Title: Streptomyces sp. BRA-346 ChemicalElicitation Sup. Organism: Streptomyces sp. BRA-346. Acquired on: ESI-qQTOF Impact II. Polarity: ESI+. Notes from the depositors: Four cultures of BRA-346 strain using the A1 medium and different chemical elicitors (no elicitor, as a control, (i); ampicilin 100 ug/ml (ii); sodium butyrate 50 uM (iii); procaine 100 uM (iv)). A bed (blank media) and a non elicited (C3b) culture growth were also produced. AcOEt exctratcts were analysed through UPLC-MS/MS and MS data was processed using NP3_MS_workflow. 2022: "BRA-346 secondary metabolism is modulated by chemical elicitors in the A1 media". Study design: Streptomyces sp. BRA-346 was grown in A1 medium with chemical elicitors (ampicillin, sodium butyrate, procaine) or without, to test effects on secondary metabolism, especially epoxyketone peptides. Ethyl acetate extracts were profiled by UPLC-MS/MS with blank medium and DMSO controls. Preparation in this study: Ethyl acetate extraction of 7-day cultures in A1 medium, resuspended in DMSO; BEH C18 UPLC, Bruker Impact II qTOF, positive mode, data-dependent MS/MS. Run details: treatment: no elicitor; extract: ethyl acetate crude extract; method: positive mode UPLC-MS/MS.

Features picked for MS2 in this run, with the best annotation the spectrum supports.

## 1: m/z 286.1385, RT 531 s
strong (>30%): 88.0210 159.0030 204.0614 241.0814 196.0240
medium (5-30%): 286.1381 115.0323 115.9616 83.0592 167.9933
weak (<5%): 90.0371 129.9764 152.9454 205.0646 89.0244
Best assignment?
Likely formula C13H23N3S2 ([M+H]+, ion C13H24N3S2+). Confidence 0.90.
Peak assignments: 83.0592 C4H7N2+ | 88.0210 C3H6NS+ loss of C10H18N2S | 115.0323 C4H7N2S+ loss of C9H17NS | 115.9616 C3H2NS2+ loss of C10H22N2 | 159.0030 C5H7N2S2+ loss of C8H17N | 204.0614 C7H14N3S2+ loss of C6H10 | 241.0814 C11H17N2S2+ loss of C2H7N | 286.1381 C13H24N3S2+ precursor
Possible structures for C13H23N3S2 [M+H]+ (probability): CN(C)C(=S)C(=NC1CCCCC1)C(=S)N(C)C (in silico) 0.19 | other 0.81

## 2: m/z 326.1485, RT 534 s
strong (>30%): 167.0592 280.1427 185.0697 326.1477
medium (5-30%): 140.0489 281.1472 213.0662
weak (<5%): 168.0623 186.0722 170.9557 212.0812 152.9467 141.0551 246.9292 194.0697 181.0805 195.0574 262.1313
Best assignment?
Likely formula C18H19N3O3 ([M+H]+, ion C18H20N3O3+). Confidence 1.00.
Peak assignments: 140.0489 C10H6N+ loss of C8H14N2O3 | 167.0592 C11H7N2+ loss of C7H13NO3 | 185.0697 C11H9N2O+ loss of C7H11NO2 | 280.1427 C17H18N3O+ loss of CH2O2 | 326.1477 C18H20N3O3+ precursor
Possible structures for C18H19N3O3 [M+H]+ (probability): CCC(C)C(NC(=O)c1cc2c(cn1)[nH]c1ccccc12)C(=O)O 0.12 | CCC(C)C(NC(=O)c1nccc2c1[nH]c1ccccc12)C(=O)O (in silico) 0.09 | CC(C)CC(NC(=O)c1cc2c(cn1)[nH]c1ccccc12)C(=O)O 0.05 | other 0.74

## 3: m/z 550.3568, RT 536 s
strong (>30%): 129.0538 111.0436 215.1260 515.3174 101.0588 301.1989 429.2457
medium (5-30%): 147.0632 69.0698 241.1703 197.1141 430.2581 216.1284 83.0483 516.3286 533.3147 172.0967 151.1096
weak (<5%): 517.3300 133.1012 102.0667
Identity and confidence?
Likely formula C27H48O10 ([M+NH4]+, ion C27H52NO10+). Confidence 0.92.
Peak assignments: 69.0698 C5H9+ | 83.0483 C5H7O+ | 101.0588 C5H9O2+ | 111.0436 C6H7O2+ | 129.0538 C6H9O3+ | 133.1012 C10H13+ | 172.0967 C8H14NO3+ | 215.1260 C11H19O4+ | 301.1989 C16H29O5+ | 515.3174 C27H47O9+ loss of H2O + NH3

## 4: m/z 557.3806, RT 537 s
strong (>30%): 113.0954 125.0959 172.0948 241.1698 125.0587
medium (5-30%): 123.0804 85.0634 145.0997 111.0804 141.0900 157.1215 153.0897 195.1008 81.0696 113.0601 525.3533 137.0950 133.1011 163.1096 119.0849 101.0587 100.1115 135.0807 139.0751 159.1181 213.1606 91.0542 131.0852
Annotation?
Ion formula C34H53O6+; adduct and structure open. Confidence 0.93.
Peak assignments: 81.0696 C6H9+ | 91.0542 C7H7+ | 101.0587 C5H9O2+ | 111.0804 C7H11O+ | 113.0601 C6H9O2+ | 113.0954 C7H13O+ | 119.0849 C9H11+ | 123.0804 C8H11O+ | 125.0587 C7H9O2+ | 125.0959 C8H13O+ | 131.0852 C10H11+ | 133.1011 C10H13+ | 135.0807 C9H11O+ | 137.0950 C9H13O+ | 139.0751 C8H11O2+ | 141.0900 C8H13O2+ | 145.0997 C11H13+ | 153.0897 C9H13O2+ | 157.1215 C9H17O2+ | 195.1008 C11H15O3+ | 525.3533 C33H49O5+ loss of CH4O

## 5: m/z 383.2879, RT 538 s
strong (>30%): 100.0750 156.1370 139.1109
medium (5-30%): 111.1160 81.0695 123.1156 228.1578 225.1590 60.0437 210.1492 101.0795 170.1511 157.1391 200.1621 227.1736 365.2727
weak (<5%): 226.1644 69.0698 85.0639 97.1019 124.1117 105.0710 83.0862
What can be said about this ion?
Ion formula C21H39N2O4+; adduct and structure open. Class: Carboxylic acids and derivatives. Confidence 0.99.
Peak assignments: 60.0437 C2H6NO+ | 69.0698 C5H9+ | 81.0695 C6H9+ | 85.0639 C5H9O+ | 100.0750 C5H10NO+ | 111.1160 C8H15+ | 123.1156 C9H15+ | 124.1117 C8H14N+ | 139.1109 C9H15O+ | 156.1370 C9H18NO+ | 225.1590 C12H21N2O2+ loss of C9H18O2 | 227.1736 C12H23N2O2+ loss of C9H16O2 | 228.1578 C12H22NO3+ loss of C9H17NO

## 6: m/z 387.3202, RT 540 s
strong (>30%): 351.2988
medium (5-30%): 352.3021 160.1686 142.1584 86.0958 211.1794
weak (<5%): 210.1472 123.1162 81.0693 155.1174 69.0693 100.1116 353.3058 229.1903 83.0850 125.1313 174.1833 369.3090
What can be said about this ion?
Likely formula C21H42N2O4 ([M+H]+, ion C21H43N2O4+). Confidence 0.91.
Peak assignments: 86.0958 C5H12N+ | 123.1162 C9H15+ | 142.1584 C9H20N+ | 160.1686 C9H22NO+ | 210.1472 C12H20NO2+ loss of C9H23NO2 | 211.1794 C12H23N2O+ loss of C9H20O3 | 351.2988 C21H39N2O2+ loss of 2 H2O

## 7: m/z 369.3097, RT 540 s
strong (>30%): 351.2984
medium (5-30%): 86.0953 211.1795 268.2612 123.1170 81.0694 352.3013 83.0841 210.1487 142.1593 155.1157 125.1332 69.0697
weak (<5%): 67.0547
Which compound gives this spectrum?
Ion formula C21H41N2O3+; adduct and structure open. Confidence 0.99.
Peak assignments: 67.0547 C5H7+ | 69.0697 C5H9+ | 81.0694 C6H9+ | 86.0953 C5H12N+ | 123.1170 C9H15+ | 142.1593 C9H20N+ | 210.1487 C12H20NO2+ loss of C9H21NO | 211.1795 C12H23N2O+ loss of C9H18O2 | 268.2612 C17H34NO+ loss of C4H7NO2 | 351.2984 C21H39N2O2+ loss of H2O

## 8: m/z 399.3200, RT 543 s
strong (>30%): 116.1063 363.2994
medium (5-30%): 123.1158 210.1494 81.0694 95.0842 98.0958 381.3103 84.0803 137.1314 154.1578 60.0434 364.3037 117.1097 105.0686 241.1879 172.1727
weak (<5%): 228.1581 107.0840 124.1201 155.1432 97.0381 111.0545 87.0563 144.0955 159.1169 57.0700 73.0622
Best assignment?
Likely formula C22H42N2O4 ([M+H]+, ion C22H43N2O4+). Confidence 0.86.
Peak assignments: 60.0434 C2H6NO+ | 81.0694 C6H9+ | 84.0803 C5H10N+ | 95.0842 C7H11+ | 98.0958 C6H12N+ | 105.0686 C8H9+ | 107.0840 C8H11+ | 116.1063 C6H14NO+ | 123.1158 C9H15+ | 137.1314 C10H17+ | 154.1578 C10H20N+ | 228.1581 C12H22NO3+ loss of C10H21NO | 363.2994 C22H39N2O2+ loss of 2 H2O | 381.3103 C22H41N2O3+ loss of H2O

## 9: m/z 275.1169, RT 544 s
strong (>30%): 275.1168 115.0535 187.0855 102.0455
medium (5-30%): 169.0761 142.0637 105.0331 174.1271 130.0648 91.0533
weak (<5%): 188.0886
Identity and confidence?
Likely formula C18H14N2O ([M+H]+, ion C18H15N2O+). Confidence 0.97.
Peak assignments: 91.0533 C7H7+ loss of C11H8N2O | 102.0455 C8H6+• | 105.0331 C7H5O+ loss of C11H10N2 | 115.0535 C9H7+ loss of C9H8N2O | 130.0648 C9H8N+ loss of C9H7NO | 142.0637 C10H8N+ loss of C8H7NO | 169.0761 C11H9N2+ loss of C7H6O | 187.0855 C11H11N2O+ loss of C7H4 | 275.1168 C18H15N2O+ precursor

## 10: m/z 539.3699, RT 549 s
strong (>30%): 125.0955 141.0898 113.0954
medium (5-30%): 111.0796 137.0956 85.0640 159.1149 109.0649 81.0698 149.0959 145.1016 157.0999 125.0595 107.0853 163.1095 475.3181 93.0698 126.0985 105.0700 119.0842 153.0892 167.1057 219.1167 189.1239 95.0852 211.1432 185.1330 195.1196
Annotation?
Ion formula C34H51O5+; adduct and structure open. Confidence 0.93.
Peak assignments: 81.0698 C6H9+ | 85.0640 C5H9O+ | 93.0698 C7H9+ | 95.0852 C7H11+ | 105.0700 C8H9+ | 107.0853 C8H11+ | 109.0649 C7H9O+ | 111.0796 C7H11O+ | 113.0954 C7H13O+ | 119.0842 C9H11+ | 125.0595 C7H9O2+ | 125.0955 C8H13O+ | 137.0956 C9H13O+ | 141.0898 C8H13O2+ | 149.0959 C10H13O+ | 157.0999 C12H13+ | 167.1057 C10H15O2+ | 219.1167 C17H15+ | 475.3181 C32H43O3+ loss of C2H8O2

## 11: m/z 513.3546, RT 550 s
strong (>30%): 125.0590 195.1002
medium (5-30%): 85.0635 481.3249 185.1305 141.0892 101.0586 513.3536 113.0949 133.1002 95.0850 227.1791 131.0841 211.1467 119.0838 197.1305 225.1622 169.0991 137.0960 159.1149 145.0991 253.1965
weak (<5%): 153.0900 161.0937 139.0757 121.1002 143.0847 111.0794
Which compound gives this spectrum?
Ion formula C32H49O5+; adduct and structure open. Confidence 0.99.
Peak assignments: 85.0635 C5H9O+ | 95.0850 C7H11+ | 101.0586 C5H9O2+ | 111.0794 C7H11O+ | 113.0949 C7H13O+ | 121.1002 C9H13+ | 125.0590 C7H9O2+ | 131.0841 C10H11+ | 133.1002 C10H13+ | 137.0960 C9H13O+ | 139.0757 C8H11O2+ | 143.0847 C11H11+ | 153.0900 C9H13O2+ | 185.1305 C14H17+ | 195.1002 C11H15O3+ | 197.1305 C15H17+ | 211.1467 C16H19+ | 225.1622 C17H21+ | 227.1791 C17H23+ | 513.3536 C32H49O5+ precursor

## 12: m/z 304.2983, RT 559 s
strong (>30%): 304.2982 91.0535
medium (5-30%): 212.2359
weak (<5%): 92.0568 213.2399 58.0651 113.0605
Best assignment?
[M]+ of C21H38N: Benzododecinium, CCCCCCCCCCCC[N+](C)(C)Cc1ccccc1, or an isomer much like it. Confidence 0.96.
Peak assignments: 91.0535 C7H7+ | 212.2359 C14H30N+ loss of C7H8 | 304.2982 C21H38N+ precursor
Possible structures for C21H38N [M]+ (probability): Benzododecinium, CCCCCCCCCCCC[N+](C)(C)Cc1ccccc1 0.96 | other 0.04

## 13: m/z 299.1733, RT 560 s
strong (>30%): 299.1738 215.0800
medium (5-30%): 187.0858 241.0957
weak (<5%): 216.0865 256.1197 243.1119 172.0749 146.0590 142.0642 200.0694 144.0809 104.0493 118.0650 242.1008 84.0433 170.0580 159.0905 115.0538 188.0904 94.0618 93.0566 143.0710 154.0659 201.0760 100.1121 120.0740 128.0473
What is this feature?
6PPD-quinone, C18H22N2O2, [M+H]+, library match (level 2). SMILES CC(C)CC(C)NC1=CC(=O)C(Nc2ccccc2)=CC1=O.
Peak assignments: 100.1121 C6H14N+ loss of C12H9NO2 | 172.0749 C11H10NO+ loss of C7H13NO | 187.0858 C11H11N2O+ loss of C7H12O | 200.0694 C12H10NO2+ loss of C6H13N | 215.0800 C12H11N2O2+ loss of C6H12 | 241.0957 C14H13N2O2+ (piece *C(C)NC1=CC(=O)C(Nc2ccccc2)=CC1=O) | 243.1119 C14H15N2O2+ (piece *C(C)NC1=CC(=O)C(Nc2ccccc2)=CC1=O) | 256.1197 C15H16N2O2+• | 299.1738 C18H23N2O2+ precursor

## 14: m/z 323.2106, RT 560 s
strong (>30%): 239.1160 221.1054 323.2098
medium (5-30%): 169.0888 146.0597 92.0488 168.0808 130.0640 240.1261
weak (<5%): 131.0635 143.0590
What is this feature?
Tentative composition C21H27N2O+. Confidence 0.69.
Peak assignments: 92.0488 C6H6N+ | 130.0640 C9H8N+ loss of C12H19NO | 143.0590 C9H7N2+ loss of C12H20O | 146.0597 C9H8NO+ loss of C12H19N | 168.0808 C12H10N+ loss of C9H17NO | 169.0888 C12H11N+• | 221.1054 C15H13N2+ loss of C6H14O | 239.1160 C15H15N2O+ loss of C6H12 | 323.2098 C21H27N2O+ precursor

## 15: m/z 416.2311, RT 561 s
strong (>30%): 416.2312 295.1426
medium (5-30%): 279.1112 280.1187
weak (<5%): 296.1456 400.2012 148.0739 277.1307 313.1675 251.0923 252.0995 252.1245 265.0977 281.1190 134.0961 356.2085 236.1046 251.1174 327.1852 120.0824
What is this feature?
Likely formula C26H29N3O2 ([M+H]+, ion C26H30N3O2+). Class: Benzene and substituted derivatives. Confidence 0.96.
Peak assignments: 279.1112 C17H15N2O2+ loss of C9H15N | 280.1187 C17H16N2O2+• | 295.1426 C18H19N2O2+ loss of C8H11N | 400.2012 C25H26N3O2+ loss of CH4 | 416.2312 C26H30N3O2+ precursor
Possible structures for C26H29N3O2 [M+H]+ (probability): Crystal violet lactone, CN(C)c1ccc(C2(c3ccc(N(C)C)cc3)OC(=O)c3cc(N(C)C)ccc32)cc1 0.43 | CN(C)c1ccc(-c2cc3c(cc2N(C)C)C(=O)OC3c2ccc(N(C)C)cc2)cc1 0.04 | other 0.53

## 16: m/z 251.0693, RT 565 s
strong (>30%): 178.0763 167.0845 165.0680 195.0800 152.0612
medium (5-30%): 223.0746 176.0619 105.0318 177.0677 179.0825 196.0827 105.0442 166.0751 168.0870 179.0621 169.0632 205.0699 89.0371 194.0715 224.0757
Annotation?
Likely formula C16H10O3 ([M+H]+, ion C16H11O3+). Confidence 0.94.
Peak assignments: 152.0612 C12H8+• | 167.0845 C13H11+ loss of C3O3 | 169.0632 C12H9O+ loss of C4H2O2 | 176.0619 C14H8+• | 178.0763 C14H10+• | 195.0800 C14H11O+ loss of C2O2 | 223.0746 C15H11O2+ loss of CO
Possible structures for C16H10O3 [M+H]+ (probability): 2-oxo-3-phenylchromene-6-carbaldehyde, O=Cc1ccc2oc(=O)c(-c3ccccc3)cc2c1 0.12 | 2-oxo-3-phenylchromene-7-carbaldehyde, O=Cc1ccc2cc(-c3ccccc3)c(=O)oc2c1 0.07 | 4-(2-oxochromen-3-yl)benzaldehyde, O=Cc1ccc(-c2cc3ccccc3oc2=O)cc1 0.06 | 2-oxo-3-phenylchromene-4-carbaldehyde, O=Cc1c(-c2ccccc2)c(=O)oc2ccccc12 0.05 | 2,3-Diphenylmaleic anhydride, O=C1OC(=O)C(c2ccccc2)=C1c1ccccc1 0.04 | other 0.66

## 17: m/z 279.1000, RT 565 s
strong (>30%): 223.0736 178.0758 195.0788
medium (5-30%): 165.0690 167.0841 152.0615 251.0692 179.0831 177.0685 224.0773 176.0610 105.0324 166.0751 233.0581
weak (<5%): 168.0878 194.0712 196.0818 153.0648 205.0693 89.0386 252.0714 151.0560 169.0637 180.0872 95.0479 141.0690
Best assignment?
Ion formula C18H15O3+; adduct and structure open. Confidence 1.00.
Peak assignments: 105.0324 C7H5O+ loss of C11H10O2 | 152.0615 C12H8+• | 165.0690 C13H9+ loss of C5H6O3 | 167.0841 C13H11+ loss of C5H4O3 | 176.0610 C14H8+• | 177.0685 C14H9+ loss of C4H6O3 | 178.0758 C14H10+• | 195.0788 C14H11O+ loss of C4H4O2 | 223.0736 C15H11O2+ loss of C3H4O | 233.0581 C16H9O2+ loss of C2H6O | 251.0692 C16H11O3+ loss of C2H4
Possible structures for C18H14O3 [M+H]+ (probability): 2-ethoxy-3-phenylnaphthalene-1,4-dione, CCOC1=C(c2ccccc2)C(=O)c2ccccc2C1=O 0.29 | other 0.71

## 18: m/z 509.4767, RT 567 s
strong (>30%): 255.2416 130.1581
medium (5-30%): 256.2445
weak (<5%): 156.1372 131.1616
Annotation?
Ion formula C30H61N4O2+; adduct and structure open. Confidence 0.98.
Peak assignments: 130.1581 C8H20N+ | 156.1372 C9H18NO+ | 255.2416 C15H31N2O+

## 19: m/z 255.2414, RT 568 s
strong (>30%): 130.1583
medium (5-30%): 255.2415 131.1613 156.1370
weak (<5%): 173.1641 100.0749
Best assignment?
Likely formula C15H30N2O ([M+H]+, ion C15H31N2O+). Class: Organic carbonic acids and derivatives. Confidence 0.99.
Peak assignments: 130.1583 C8H20N+ loss of C7H11NO | 156.1370 C9H18NO+ loss of C6H13N | 255.2415 C15H31N2O+ precursor
Possible structures for C15H30N2O [M+H]+ (probability): 1,1-dibutyl-3-cyclohexylurea, CCCCN(CCCC)C(=O)NC1CCCCC1 0.32 | 3-cyclohexyl-1,1-bis(2-methylpropyl)urea, CC(C)CN(CC(C)C)C(=O)NC1CCCCC1 0.17 | other 0.51

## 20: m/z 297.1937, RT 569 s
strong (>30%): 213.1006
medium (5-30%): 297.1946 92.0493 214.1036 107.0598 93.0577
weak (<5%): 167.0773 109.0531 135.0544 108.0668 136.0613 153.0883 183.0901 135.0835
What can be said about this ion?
Ion formula C19H25N2O+; adduct and structure open. Confidence 1.00.
Peak assignments: 92.0493 C6H6N+ | 107.0598 C6H7N2+ loss of C13H18O | 135.0544 C7H7N2O+ loss of C12H18 | 213.1006 C13H13N2O+ loss of C6H12 | 297.1946 C19H25N2O+ precursor
